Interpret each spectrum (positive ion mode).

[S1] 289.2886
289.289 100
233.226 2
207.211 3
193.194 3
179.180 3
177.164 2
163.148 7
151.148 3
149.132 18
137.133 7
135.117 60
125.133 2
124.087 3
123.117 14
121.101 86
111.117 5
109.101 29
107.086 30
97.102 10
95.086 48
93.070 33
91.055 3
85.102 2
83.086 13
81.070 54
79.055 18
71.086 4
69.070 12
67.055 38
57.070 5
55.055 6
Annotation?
The ion is C21H37+. (p = 1.00). tR 6.8 min.
Peak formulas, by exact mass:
  289.289 C21H37+ precursor
  163.148 C12H19+
  149.132 C11H17+
  137.133 C10H17+
  135.117 C10H15+
  123.117 C9H15+
  121.101 C9H13+
  111.117 C8H15+
  109.101 C8H13+
  107.086 C8H11+
  97.102 C7H13+
  95.086 C7H11+
  93.070 C7H9+
  83.086 C6H11+
  81.070 C6H9+
  79.055 C6H7+
  71.086 C5H11+
  69.070 C5H9+
  67.055 C5H7+
  57.070 C4H9+
  55.055 C4H7+

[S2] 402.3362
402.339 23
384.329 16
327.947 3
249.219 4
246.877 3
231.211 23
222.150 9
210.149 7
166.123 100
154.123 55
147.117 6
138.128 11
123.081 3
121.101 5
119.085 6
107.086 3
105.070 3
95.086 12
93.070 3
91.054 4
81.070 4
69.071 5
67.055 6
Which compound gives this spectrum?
The ion is C26H44NO2+. (p = 0.91). tR 6.8 min.
Peak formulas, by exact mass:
  402.339 C26H44NO2+ precursor
  231.211 C17H27+
  222.150 C13H20NO2+
  210.149 C12H20NO2+
  166.123 C10H16NO+
  154.123 C9H16NO+
  147.117 C11H15+
  138.128 C9H16N+
  121.101 C9H13+
  119.085 C9H11+
  95.086 C7H11+
  69.071 C5H9+
  67.055 C5H7+

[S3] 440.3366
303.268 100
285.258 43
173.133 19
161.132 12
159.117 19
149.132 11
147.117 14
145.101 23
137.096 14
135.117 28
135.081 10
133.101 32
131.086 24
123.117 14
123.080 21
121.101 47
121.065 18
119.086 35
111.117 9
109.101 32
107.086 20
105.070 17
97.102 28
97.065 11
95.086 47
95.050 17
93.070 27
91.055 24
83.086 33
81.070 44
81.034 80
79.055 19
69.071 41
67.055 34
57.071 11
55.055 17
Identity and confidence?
The ion is C25H46NO5+. Likely class: Fatty Acyls. (p = 0.98). tR 6.9 min.
Peak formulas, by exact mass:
  303.268 C21H35O+
  173.133 C13H17+
  161.132 C12H17+
  159.117 C12H15+
  149.132 C11H17+
  147.117 C11H15+
  145.101 C11H13+
  137.096 C9H13O+
  135.117 C10H15+
  135.081 C9H11O+
  133.101 C10H13+
  131.086 C10H11+
  123.117 C9H15+
  123.080 C8H11O+
  121.101 C9H13+
  121.065 C8H9O+
  119.086 C9H11+
  111.117 C8H15+
  109.101 C8H13+
  107.086 C8H11+
  105.070 C8H9+
  97.102 C7H13+
  97.065 C6H9O+
  95.086 C7H11+
  95.050 C6H7O+
  93.070 C7H9+
  91.055 C7H7+
  83.086 C6H11+
  81.070 C6H9+
  81.034 C5H5O+
  79.055 C6H7+
  69.071 C5H9+
  67.055 C5H7+
  57.071 C4H9+
  55.055 C4H7+

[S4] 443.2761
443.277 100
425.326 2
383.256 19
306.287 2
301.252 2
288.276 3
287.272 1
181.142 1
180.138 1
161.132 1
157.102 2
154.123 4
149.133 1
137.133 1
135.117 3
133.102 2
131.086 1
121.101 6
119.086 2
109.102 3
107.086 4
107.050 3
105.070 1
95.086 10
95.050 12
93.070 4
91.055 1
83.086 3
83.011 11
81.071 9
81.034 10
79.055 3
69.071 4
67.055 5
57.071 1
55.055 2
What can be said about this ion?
C25H40NaO5+; most likely C25H40O5 as [M+Na]+. No structure assigned. (p = 0.97). tR 6.8 min.
Peak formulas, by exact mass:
  443.277 C25H40NaO5+ precursor
  383.256 C23H36NaO3+ (C2H4O2 lost)
  301.252 C19H34NaO+
  161.132 C12H17+
  157.102 C12H13+
  149.133 C11H17+
  137.133 C10H17+
  135.117 C10H15+
  133.102 C10H13+
  131.086 C10H11+
  121.101 C9H13+
  119.086 C9H11+
  109.102 C8H13+
  107.086 C8H11+
  107.050 C7H7O+
  105.070 C8H9+
  95.086 C7H11+
  95.050 C6H7O+
  93.070 C7H9+
  91.055 C7H7+
  83.086 C6H11+
  83.011 C2H4NaO2+
  81.071 C6H9+
  81.034 C5H5O+
  79.055 C6H7+
  69.071 C5H9+
  67.055 C5H7+
  57.071 C4H9+
  55.055 C4H7+

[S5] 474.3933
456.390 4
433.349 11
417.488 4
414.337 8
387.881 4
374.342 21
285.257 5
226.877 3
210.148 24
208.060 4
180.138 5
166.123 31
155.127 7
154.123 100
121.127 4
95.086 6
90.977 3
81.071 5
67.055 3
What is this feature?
The ion is C30H52NO3+. (p = 0.96). tR 7.0 min.
Peak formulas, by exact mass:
  414.337 C27H44NO2+ (C3H8O lost)
  374.342 C25H44NO+
  210.148 C12H20NO2+
  180.138 C11H18NO+
  166.123 C10H16NO+
  154.123 C9H16NO+
  95.086 C7H11+
  81.071 C6H9+

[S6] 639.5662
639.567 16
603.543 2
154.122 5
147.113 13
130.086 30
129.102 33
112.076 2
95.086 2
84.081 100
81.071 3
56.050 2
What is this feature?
The ion is C38H75N2O5+. (p = 0.93). tR 6.9 min.
Peak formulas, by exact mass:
  639.567 C38H75N2O5+ precursor
  154.122 C9H16NO+
  147.113 C6H15N2O2+
  130.086 C6H12NO2+
  129.102 C6H13N2O+
  84.081 C5H10N+

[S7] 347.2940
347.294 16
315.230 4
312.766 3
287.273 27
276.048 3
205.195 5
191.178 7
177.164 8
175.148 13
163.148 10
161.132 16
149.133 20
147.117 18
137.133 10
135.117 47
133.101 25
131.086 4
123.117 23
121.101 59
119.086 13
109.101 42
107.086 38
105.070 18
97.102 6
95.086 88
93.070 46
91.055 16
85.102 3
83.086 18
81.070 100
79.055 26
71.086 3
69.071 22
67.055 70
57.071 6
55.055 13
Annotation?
The ion is C23H39O2+. (p = 0.99). tR 6.8 min.
Peak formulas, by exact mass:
  347.294 C23H39O2+ precursor
  287.273 C21H35+ (C2H4O2 lost)
  205.195 C15H25+
  177.164 C13H21+
  175.148 C13H19+
  163.148 C12H19+
  161.132 C12H17+
  149.133 C11H17+
  147.117 C11H15+
  137.133 C10H17+
  135.117 C10H15+
  133.101 C10H13+
  123.117 C9H15+
  121.101 C9H13+
  119.086 C9H11+
  109.101 C8H13+
  107.086 C8H11+
  105.070 C8H9+
  97.102 C7H13+
  95.086 C7H11+
  93.070 C7H9+
  91.055 C7H7+
  83.086 C6H11+
  81.070 C6H9+
  79.055 C6H7+
  69.071 C5H9+
  67.055 C5H7+
  57.071 C4H9+
  55.055 C4H7+

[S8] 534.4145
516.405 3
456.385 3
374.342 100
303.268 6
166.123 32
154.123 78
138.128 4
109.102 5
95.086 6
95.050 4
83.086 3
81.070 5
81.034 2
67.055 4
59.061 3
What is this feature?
The ion is C32H56NO5+. (p = 0.93). tR 6.9 min.
Peak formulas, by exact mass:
  374.342 C25H44NO+
  303.268 C21H35O+
  166.123 C10H16NO+
  154.123 C9H16NO+
  109.102 C8H13+
  95.086 C7H11+
  81.070 C6H9+

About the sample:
Species: Homo sapiens
Mass spectrometer: Q Exactive
Study design: Pilot study of an anti-inflammatory diet in patients with active rheumatoid arthritis. Plasma and fecal samples were collected from each patient at three time points (T1, T2, T3) during the diet. Food items and blanks were also run.
Method: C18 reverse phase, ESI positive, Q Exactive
Clinical group: rheumatoid arthritis
Extract: methanol-water (1:1)
Time: visit T3
Material: feces
Treatment: anti-inflammatory diet
Study: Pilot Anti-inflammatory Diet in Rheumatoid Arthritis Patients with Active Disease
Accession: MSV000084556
